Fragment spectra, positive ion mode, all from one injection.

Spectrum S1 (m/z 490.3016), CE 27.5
peaks = [(57.034,6.9,"C3H5O+"),(67.055,3.7,"C5H7+"),(69.034,4.5,"C4H5O+"),(69.071,3.7,"C5H9+"),(70.066,3.9,"C4H8N+"),(72.082,5.3,"C4H10N+"),(79.055,6.0,"C6H7+"),(81.071,5.9,"C6H9+"),(85.029,6.0,"C4H5O2+"),(91.055,4.1,"C7H7+"),(93.070,7.0,"C7H9+"),(95.086,4.2,"C7H11+"),(97.029,3.1),(97.065,3.1),(98.097,16.0,"C6H12N+"),(105.070,3.7,"C8H9+"),(107.086,4.5,"C8H11+"),(131.086,3.1),(133.101,3.2),(135.081,3.1),(142.123,8.8,"C8H16NO+"),(310.237,12.2,"C18H32NO3+"),(328.248,88.9,"C18H34NO4+"),(490.301,100.0,"C24H44NO9+ precursor")]
Call: Tentative composition C24H44NO9+.

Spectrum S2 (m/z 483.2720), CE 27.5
peaks = [(55.055,21.8,"C4H7+"),(57.034,7.9,"C3H5O+"),(57.071,8.9,"C4H9+"),(67.055,3.4),(69.071,22.3,"C5H9+"),(71.086,5.7,"C5H11+"),(81.070,4.5,"C6H9+"),(83.086,17.6,"C6H11+"),(95.086,3.3),(97.102,12.2,"C7H13+"),(98.985,8.2,"H4O4P+"),(111.117,3.2),(155.010,4.9,"C3H8O5P+"),(311.258,100.0,"C19H35O3+")]
Call: Ion C22H44O9P+, likely [M+H]+ of C22H43O9P; structure open. Likely class: Glycerophospholipids.

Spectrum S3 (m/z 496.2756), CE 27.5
peaks = [(69.034,11.3,"C4H5O+"),(71.050,3.6),(71.086,22.6,"C5H11+"),(81.034,9.3,"C5H5O+"),(81.070,3.6),(85.029,69.9,"C4H5O2+"),(97.029,18.9,"C5H5O2+"),(99.045,35.4,"C5H7O2+"),(99.081,43.4,"C6H11O+"),(103.039,100.0,"C4H7O3+"),(109.029,14.4,"C6H5O2+"),(127.039,96.0,"C6H7O3+"),(145.050,63.1,"C6H9O4+"),(163.060,68.7,"C6H11O5+"),(173.154,22.1,"C10H21O2+"),(205.071,4.5,"C8H13O6+"),(271.081,4.2,"C12H15O7+"),(289.091,4.5),(307.102,17.4,"C12H19O9+"),(334.273,4.7),(353.224,3.1),(452.256,4.3),(478.267,3.3),(496.280,43.3,"C22H42NO11+ precursor")]
Call: Ion C22H42NO11+, likely [M+NH4]+ of C22H38O11; structure open.

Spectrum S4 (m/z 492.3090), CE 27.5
peaks = [(60.082,17.0,"C3H10N+"),(67.055,3.8),(71.074,4.9),(86.097,47.3,"C5H12N+"),(98.985,3.9),(104.107,99.3,"C5H14NO+"),(125.000,27.3,"C2H6O4P+"),(151.075,5.5,"C9H11O2+"),(184.073,100.0,"C5H15NO4P+"),(474.297,7.9,"C24H45NO6P+"),(492.309,32.3,"C24H47NO7P+ precursor")]
Call: Lipid: LPC 16:2 (C24H46NO7P, [M+H]+). Double-bond position and branching are not determined.

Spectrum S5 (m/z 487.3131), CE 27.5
peaks = [(69.071,10.1,"C5H9+"),(85.029,3.2),(86.097,100.0,"C5H12N+"),(88.040,4.1,"C3H6NO2+"),(141.103,3.7),(146.118,8.6,"C7H16NO2+"),(156.102,6.9,"C8H14NO2+"),(201.123,30.5,"C9H17N2O3+"),(229.118,28.7,"C10H17N2O4+"),(259.202,18.2,"C13H27N2O3+"),(342.203,6.0,"C16H28N3O5+"),(425.215,4.3),(427.195,3.1)]
Call: Ion C23H43N4O7+, likely [M+H]+ of C23H42N4O7; structure open. Likely class: Polypeptides.

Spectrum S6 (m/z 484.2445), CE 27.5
peaks = [(70.066,7.4,"C4H8N+"),(72.082,15.6,"C4H10N+"),(84.082,2.7,"C5H10N+"),(86.097,3.0,"C5H12N+"),(89.039,7.1,"C7H5+"),(112.113,3.9,"C7H14N+"),(117.034,19.6,"C8H5O+"),(129.139,3.4,"C7H17N2+"),(135.044,5.6,"C8H7O2+"),(145.029,55.6,"C9H5O2+"),(146.166,2.2),(147.044,4.6,"C9H7O2+"),(149.060,4.9,"C9H9O2+"),(163.039,53.0,"C9H7O3+"),(173.118,2.3),(177.055,62.6,"C10H9O3+"),(184.073,3.2),(204.103,1.9),(220.097,32.8,"C12H14NO3+"),(234.113,21.9,"C13H16NO3+"),(248.129,2.1),(291.169,3.3),(308.197,9.6,"C16H26N3O3+"),(322.211,7.5),(484.244,100.0,"C26H34N3O6+ precursor")]
Call: [M+H]+ of C26H33N3O6: Caffeoyl,feruloyl-spermidine, COc1cc(C=CC(=O)NCCCCNCCCNC(=O)C=Cc2ccc(O)c(O)c2)ccc1O, or an isomer much like it.
Possible structures for C26H33N3O6 [M+H]+ (probability): Caffeoyl,feruloyl-spermidine, COc1cc(C=CC(=O)NCCCCNCCCNC(=O)C=Cc2ccc(O)c(O)c2)ccc1O (0.18); COc1cc(C=CC(=O)N(CCCCN)CCCNC(=O)C=Cc2ccc(O)c(O)c2)ccc1O (in silico) (0.03); other (0.79)

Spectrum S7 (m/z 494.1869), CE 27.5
peaks = [(69.034,5.6,"C4H5O+"),(73.029,5.4,"C3H5O2+"),(85.029,7.9,"C4H5O2+"),(97.029,5.9,"C5H5O2+"),(103.055,53.5,"C8H7+"),(113.023,3.9),(115.039,4.3,"C5H7O3+"),(127.039,4.5,"C6H7O3+"),(131.049,81.2,"C9H7O+"),(133.050,4.4,"C5H9O4+"),(133.065,6.1,"C9H9O+"),(137.060,3.2),(147.044,3.1),(149.060,100.0,"C9H9O2+"),(165.055,6.8,"C9H9O3+")]
Call: Ion C20H32NO13+, likely [M+NH4]+ of C20H28O13; structure open.

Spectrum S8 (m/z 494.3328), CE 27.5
peaks = [(55.055,6.3,"C4H7+"),(57.034,3.5,"C3H5O+"),(61.029,4.3,"C2H5O2+"),(67.055,5.6,"C5H7+"),(69.034,13.3,"C4H5O+"),(69.071,8.4,"C5H9+"),(70.066,3.5,"C4H8N+"),(81.034,6.4,"C5H5O+"),(81.071,8.8,"C6H9+"),(83.086,4.4,"C6H11+"),(85.029,26.8,"C4H5O2+"),(86.097,3.7,"C5H12N+"),(95.086,10.6,"C7H11+"),(97.029,11.0,"C5H5O2+"),(97.102,3.6,"C7H13+"),(99.044,3.4,"C5H7O2+"),(109.029,3.6,"C6H5O2+"),(109.102,4.7,"C8H13+"),(127.039,7.3,"C6H7O3+"),(145.050,4.0,"C6H9O4+"),(252.269,31.9,"C17H34N+"),(268.264,31.8,"C17H34NO+"),(278.249,3.8),(296.258,4.7,"C18H34NO2+"),(314.270,33.0,"C18H36NO3+"),(332.281,60.6,"C18H38NO4+"),(476.322,6.8,"C24H46NO8+"),(494.333,100.0,"C24H48NO9+ precursor")]
Call: Ion C24H48NO9+, likely [M+H]+ of C24H47NO9; structure open. Likely class: Fatty Acyls.

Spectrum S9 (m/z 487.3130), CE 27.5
peaks = [(69.071,9.3,"C5H9+"),(84.045,10.5,"C4H6NO+"),(86.097,100.0,"C5H12N+"),(102.055,9.0,"C4H8NO2+"),(129.066,5.5,"C5H9N2O2+"),(170.118,3.7),(197.129,5.7,"C10H17N2O2+"),(215.139,24.8,"C10H19N2O3+"),(243.134,16.6,"C11H19N2O4+"),(245.186,19.3,"C12H25N2O3+"),(356.217,3.9),(487.320,4.2)]
Call: Ion C23H43N4O7+, likely [M+H]+ of C23H42N4O7; structure open.
Possible structures for C23H42N4O7 [M+H]+ (probability): CCC(C)C(N)C(=O)NC(CCC(=O)O)C(=O)NC(C(=O)NC(CC(C)C)C(=O)O)C(C)CC (in silico) (0.06); CCC(C)C(N)C(=O)NC(CCC(=O)O)C(=O)NC(C(=O)NC(C(=O)O)C(C)CC)C(C)CC (in silico) (0.05); other (0.89)

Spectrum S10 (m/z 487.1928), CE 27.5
peaks = [(69.034,13.3,"C4H5O+"),(70.066,10.6,"C4H8N+"),(71.050,5.7,"C4H7O+"),(72.082,5.1,"C4H10N+"),(81.034,18.9,"C5H5O+"),(84.045,4.4,"C4H6NO+"),(84.082,4.4,"C5H10N+"),(85.029,3.3),(86.097,27.9,"C5H12N+"),(99.045,8.6,"C5H7O2+"),(129.102,3.8),(130.050,5.6,"C5H8NO3+"),(141.102,3.4),(145.076,5.5,"C9H9N2+"),(147.077,6.6,"C5H11N2O3+"),(147.091,5.6,"C9H11N2+"),(155.118,3.8),(173.071,10.7,"C10H9N2O+"),(175.087,8.9,"C10H11N2O+"),(191.082,100.0,"C10H11N2O2+"),(200.139,9.9),(228.134,8.0),(260.161,9.1),(307.129,28.9,"C15H19N2O5+"),(325.139,98.0,"C15H21N2O6+"),(341.219,3.6)]
Call: Ion formula C21H31N2O11+; adduct and structure open.

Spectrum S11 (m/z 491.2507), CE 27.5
peaks = [(70.066,100.0,"C4H8N+"),(72.082,9.2,"C4H10N+"),(84.045,4.2,"C4H6NO+"),(102.055,4.3,"C4H8NO2+"),(120.081,51.4,"C8H10N+"),(215.139,78.5,"C10H19N2O3+"),(227.103,3.7),(245.113,3.8),(247.144,3.4),(249.124,5.5,"C13H17N2O3+"),(277.118,3.8)]
Call: Ion C24H35N4O7+, likely [M+H]+ of C24H34N4O7; structure open.
Possible structures for C24H34N4O7 [M+H]+ (probability): CC(C)C(NC(=O)C1CCCN1C(=O)C(CCC(=O)O)NC(=O)C(N)Cc1ccccc1)C(=O)O (in silico) (0.11); CC(C)C(NC(=O)C1CCCN1C(=O)C(Cc1ccccc1)NC(=O)C(N)CCC(=O)O)C(=O)O (in silico) (0.03); other (0.86)

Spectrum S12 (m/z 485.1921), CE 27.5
peaks = [(91.055,8.4,"C7H7+"),(119.049,19.6,"C8H7O+"),(147.044,100.0,"C9H7O2+")]
Call: Ion formula C25H29N2O8+; adduct and structure open.

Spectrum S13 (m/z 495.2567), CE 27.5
peaks = [(315.194,3.2),(333.203,90.6,"C18H30NaO4+"),(495.256,100.0,"C24H40NaO9+ precursor")]
Call: Ion C24H40NaO9+, likely [M+Na]+ of C24H40O9; structure open.

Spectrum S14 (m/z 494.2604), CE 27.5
peaks = [(55.055,9.1,"C4H7+"),(67.055,8.5,"C5H7+"),(69.034,19.1,"C4H5O+"),(69.071,8.2,"C5H9+"),(70.066,9.2),(79.055,8.0,"C6H7+"),(81.034,12.8,"C5H5O+"),(81.071,10.7,"C6H9+"),(85.029,64.2,"C4H5O2+"),(91.055,31.0,"C7H7+"),(93.070,63.5,"C7H9+"),(95.050,8.2,"C6H7O+"),(95.086,7.9,"C7H11+"),(97.029,30.2,"C5H5O2+"),(99.045,35.1,"C5H7O2+"),(103.039,63.5,"C4H7O3+"),(105.070,16.1,"C8H9+"),(107.086,90.9,"C8H11+"),(109.029,16.8,"C6H5O2+"),(127.039,74.8,"C6H7O3+"),(133.101,21.3,"C10H13+"),(135.117,100.0,"C10H15+"),(145.050,52.5,"C6H9O4+"),(163.060,26.9,"C6H11O5+"),(314.247,33.7,"C21H32NO+"),(330.243,11.8,"C21H32NO2+"),(332.085,8.5),(348.254,36.3,"C21H34NO3+")]
Call: Ion formula C22H40NO11+; adduct and structure open.

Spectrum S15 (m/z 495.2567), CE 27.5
peaks = [(81.071,2.3),(315.194,2.2),(333.203,71.2,"C18H30NaO4+"),(495.256,100.0,"C24H40NaO9+ precursor")]
Call: Ion C24H40NaO9+, likely [M+Na]+ of C24H40O9; structure open.

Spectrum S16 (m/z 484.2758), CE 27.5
peaks = [(57.034,4.7,"C3H5O+"),(61.029,8.2,"C2H5O2+"),(69.034,17.1,"C4H5O+"),(69.071,10.5,"C5H9+"),(71.050,5.1,"C4H7O+"),(73.029,3.3),(81.034,7.2,"C5H5O+"),(83.086,4.3,"C6H11+"),(85.029,100.0,"C4H5O2+"),(91.040,5.9,"C3H7O3+"),(97.029,22.8,"C5H5O2+"),(99.045,4.4,"C5H7O2+"),(109.029,7.9,"C6H5O2+"),(127.039,23.4,"C6H7O3+"),(143.143,3.1),(145.050,45.8,"C6H9O4+"),(163.060,17.5,"C6H11O5+")]
Call: Ion C21H42NO11+, likely [M+NH4]+ of C21H38O11; structure open. Likely class: Fatty Acyls.

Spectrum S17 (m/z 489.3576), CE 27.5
peaks = [(55.055,16.1,"C4H7+"),(67.055,100.0,"C5H7+"),(69.071,11.6,"C5H9+"),(79.055,29.8,"C6H7+"),(81.071,36.9,"C6H9+"),(83.086,7.6,"C6H11+"),(91.055,24.3,"C7H7+"),(93.070,30.4,"C7H9+"),(95.050,4.8,"C6H7O+"),(95.086,24.5,"C7H11+"),(105.070,16.7,"C8H9+"),(107.086,18.2,"C8H11+"),(109.102,51.4,"C8H13+"),(117.070,5.9,"C9H9+"),(119.086,16.9,"C9H11+"),(121.101,16.0,"C9H13+"),(131.086,11.4,"C10H11+"),(133.101,11.1,"C10H13+"),(135.117,8.3,"C10H15+"),(145.101,8.4,"C11H13+"),(147.117,6.9,"C11H15+"),(159.117,7.2,"C12H15+"),(173.118,16.1,"C9H17O3+"),(173.133,5.2,"C13H17+"),(261.222,5.9,"C18H29O+"),(397.310,5.4,"C27H41O2+"),(471.347,5.9,"C30H47O4+"),(489.358,96.8,"C30H49O5+ precursor")]
Call: Ion formula C30H49O5+; adduct and structure open.

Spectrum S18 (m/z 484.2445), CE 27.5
peaks = [(72.082,9.4,"C4H10N+"),(89.039,4.6,"C7H5+"),(112.112,3.3,"C7H14N+"),(117.034,16.9,"C8H5O+"),(135.044,7.5,"C8H7O2+"),(145.028,50.9,"C9H5O2+"),(147.044,2.6,"C9H7O2+"),(149.060,4.3,"C9H9O2+"),(155.106,2.4),(155.118,2.4),(163.039,55.0,"C9H7O3+"),(177.055,61.0,"C10H9O3+"),(220.097,30.9,"C12H14NO3+"),(234.112,24.0,"C13H16NO3+"),(248.128,3.6,"C14H18NO3+"),(291.170,2.0),(308.196,4.8,"C16H26N3O3+"),(322.212,7.1),(484.244,100.0,"C26H34N3O6+ precursor")]
Call: [M+H]+ of C26H33N3O6: Caffeoyl,feruloyl-spermidine, COc1cc(C=CC(=O)NCCCCNCCCNC(=O)C=Cc2ccc(O)c(O)c2)ccc1O, or an isomer much like it.
Possible structures for C26H33N3O6 [M+H]+ (probability): Caffeoyl,feruloyl-spermidine, COc1cc(C=CC(=O)NCCCCNCCCNC(=O)C=Cc2ccc(O)c(O)c2)ccc1O (0.18); COc1cc(C=CC(=O)N(CCCCN)CCCNC(=O)C=Cc2ccc(O)c(O)c2)ccc1O (in silico) (0.03); other (0.79)

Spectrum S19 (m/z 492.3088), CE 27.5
peaks = [(60.082,6.2,"C3H10N+"),(86.097,28.0,"C5H12N+"),(125.000,20.6,"C2H6O4P+"),(184.073,100.0,"C5H15NO4P+")]
Call: Lipid: LPC 16:2 (C24H46NO7P, [M+H]+). Double-bond position and branching are not determined.

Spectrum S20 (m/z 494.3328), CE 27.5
peaks = [(55.055,6.3,"C4H7+"),(57.034,3.5,"C3H5O+"),(61.029,4.3,"C2H5O2+"),(67.055,5.6,"C5H7+"),(69.034,13.3,"C4H5O+"),(69.071,8.4,"C5H9+"),(70.066,3.5,"C4H8N+"),(81.034,6.4,"C5H5O+"),(81.071,8.8,"C6H9+"),(83.086,4.4,"C6H11+"),(85.029,26.8,"C4H5O2+"),(86.097,3.7,"C5H12N+"),(95.086,10.6,"C7H11+"),(97.029,11.0,"C5H5O2+"),(97.102,3.6,"C7H13+"),(99.044,3.4,"C5H7O2+"),(109.029,3.6,"C6H5O2+"),(109.102,4.7,"C8H13+"),(127.039,7.3,"C6H7O3+"),(145.050,4.0,"C6H9O4+"),(252.269,31.9,"C17H34N+"),(268.264,31.8,"C17H34NO+"),(278.249,3.8),(296.258,4.7,"C18H34NO2+"),(314.270,33.0,"C18H36NO3+"),(332.281,60.6,"C18H38NO4+"),(476.322,6.8,"C24H46NO8+"),(494.333,100.0,"C24H48NO9+ precursor")]
Call: Ion C24H48NO9+, likely [M+H]+ of C24H47NO9; structure open. Likely class: Fatty Acyls.

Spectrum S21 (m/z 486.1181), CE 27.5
peaks = [(70.030,24.2,"C3H4NO+"),(70.066,18.0,"C4H8N+"),(72.082,3.6),(74.024,4.4,"C2H4NO2+"),(76.040,8.8,"C2H6NO2+"),(83.061,3.8),(84.045,17.9,"C4H6NO+"),(86.097,3.8),(99.056,6.3,"C4H7N2O+"),(121.011,3.5),(130.050,9.0,"C5H8NO3+"),(145.061,100.0,"C5H9N2O3+"),(149.006,9.0,"C8H5OS+"),(153.066,5.7,"C7H9N2O2+"),(179.016,9.9,"C9H7O2S+"),(193.032,3.5),(194.027,5.7,"C9H8NO2S+"),(195.011,15.8,"C9H7O3S+"),(199.072,9.9,"C8H11N2O4+"),(207.011,6.2,"C10H7O3S+"),(211.071,10.1,"C9H11N2O4+"),(236.038,4.8,"C11H10NO3S+"),(264.033,37.1,"C12H10NO4S+"),(274.103,3.7),(357.074,4.1,"C14H17N2O7S+"),(393.075,5.1,"C17H17N2O7S+"),(411.086,15.4,"C17H19N2O8S+"),(486.119,5.2,"C19H24N3O10S+ precursor")]
Call: Ion C19H24N3O10S+, likely [M+H]+ of C19H23N3O10S; structure open. Likely class: Carboxylic acids and derivatives.
Possible structures for C19H23N3O10S [M+H]+ (probability): NC(CCC(=O)NC(CSC(=Cc1ccc(O)c(O)c1)C(=O)O)C(=O)NCC(=O)O)C(=O)O (0.30); NC(CCC(=O)NC(CSc1c(C=CC(=O)O)ccc(O)c1O)C(=O)NCC(=O)O)C(=O)O (0.18); other (0.52)

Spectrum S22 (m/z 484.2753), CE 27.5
peaks = [(57.034,4.5,"C3H5O+"),(59.050,3.1),(69.034,20.1,"C4H5O+"),(69.071,3.5),(71.086,46.5,"C5H11+"),(85.029,15.5,"C4H5O2+"),(87.045,12.7,"C4H7O2+"),(97.029,15.9,"C5H5O2+"),(99.081,100.0,"C6H11O+"),(115.039,18.1,"C5H7O3+"),(129.127,10.6,"C8H17O+"),(133.050,19.4,"C5H9O4+"),(155.143,4.1,"C10H19O+"),(173.154,80.0,"C10H21O2+")]
Call: Ion C21H42NO11+, likely [M+NH4]+ of C21H38O11; structure open. Likely class: Fatty Acyls.

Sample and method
Study organism: Pinellia ternata
Acquired on: Q Exactive
Title: Reference metabolome of Pinellia ternata, several tissues, redundant spectra removed
